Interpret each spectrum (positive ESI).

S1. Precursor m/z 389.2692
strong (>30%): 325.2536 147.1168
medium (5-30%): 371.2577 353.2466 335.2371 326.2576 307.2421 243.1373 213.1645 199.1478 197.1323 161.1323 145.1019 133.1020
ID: Composition C24H37O4+; not identified further. Class: Steroids and steroid derivatives. RT = 241 s.
Peaks: m/z 371.2577 C24H35O3+; m/z 353.2466 C24H33O2+; m/z 335.2371 C24H31O+; m/z 325.2536 C23H33O+; m/z 307.2421 C23H31+; m/z 243.1373 C16H19O2+; m/z 213.1645 C16H21+; m/z 199.1478 C15H19+; m/z 197.1323 C15H17+; m/z 161.1323 C12H17+; m/z 147.1168 C11H15+; m/z 145.1019 C11H13+; m/z 133.1020 C10H13+

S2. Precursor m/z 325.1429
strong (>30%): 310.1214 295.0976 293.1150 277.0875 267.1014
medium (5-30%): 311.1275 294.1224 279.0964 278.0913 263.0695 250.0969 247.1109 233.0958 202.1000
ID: Composition C20H21O4+; not identified further. RT = 246 s.
Possible structures for C20H20O4 [M+H]+ (probability): COc1cc(-c2c(C)c(C)cc3cc(OC)c(O)cc23)ccc1O, p=30%; not listed, p=70%
Peaks: m/z 310.1214 C19H18O4+•; m/z 295.0976 C18H15O4+; m/z 277.0875 C18H13O3+; m/z 267.1014 C17H15O3+; m/z 263.0695 C17H11O3+; m/z 233.0958 C17H13O+; m/z 202.1000 C13H14O2+•

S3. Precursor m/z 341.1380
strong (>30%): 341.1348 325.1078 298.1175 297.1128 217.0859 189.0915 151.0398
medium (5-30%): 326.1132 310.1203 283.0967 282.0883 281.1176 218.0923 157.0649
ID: C20H20O5, [M+H]+: alpha-guaiaconic acid or an isomer (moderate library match). COc1cc(-c2oc(-c3ccc(O)c(OC)c3)c(C)c2C)ccc1O. Belongs to Benzenoids > Phenols. RT = 242 s.
Peaks: m/z 341.1348 C20H21O5+ precursor; m/z 325.1078 C19H17O5+; m/z 310.1203 C19H18O4+•; m/z 297.1128 C18H17O4+; m/z 283.0967 C17H15O4+; m/z 282.0883 C17H14O4+•; m/z 281.1176 C18H17O3+; m/z 217.0859 C13H13O3+; m/z 189.0915 C12H13O2+; m/z 157.0649 C11H9O+; m/z 151.0398 C8H7O3+

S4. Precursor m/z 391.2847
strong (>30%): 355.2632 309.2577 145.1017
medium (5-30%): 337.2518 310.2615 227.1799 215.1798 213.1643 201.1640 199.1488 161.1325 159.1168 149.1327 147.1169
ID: Level 2: 12-Ketolithocholic acid | C24H38O4 | [M+H]+ | CC(CCC(=O)O)C1CCC2C3CCC4CC(O)CCC4(C)C3CC(=O)C12C. Compound class: Lipids and lipid-like molecules > Steroids and steroid derivatives. RT = 237 s.
Peaks: m/z 355.2632 C24H35O2+; m/z 337.2518 C24H33O+; m/z 309.2577 C23H33+; m/z 227.1799 C17H23+; m/z 215.1798 C16H23+; m/z 213.1643 C16H21+; m/z 201.1640 C15H21+; m/z 199.1488 C15H19+; m/z 161.1325 C12H17+; m/z 159.1168 C12H15+; m/z 149.1327 C11H17+; m/z 147.1169 C11H15+; m/z 145.1017 C11H13+

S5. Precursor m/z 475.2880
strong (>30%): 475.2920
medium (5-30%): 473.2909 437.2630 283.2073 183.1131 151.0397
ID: Unknown. RT = 231 s
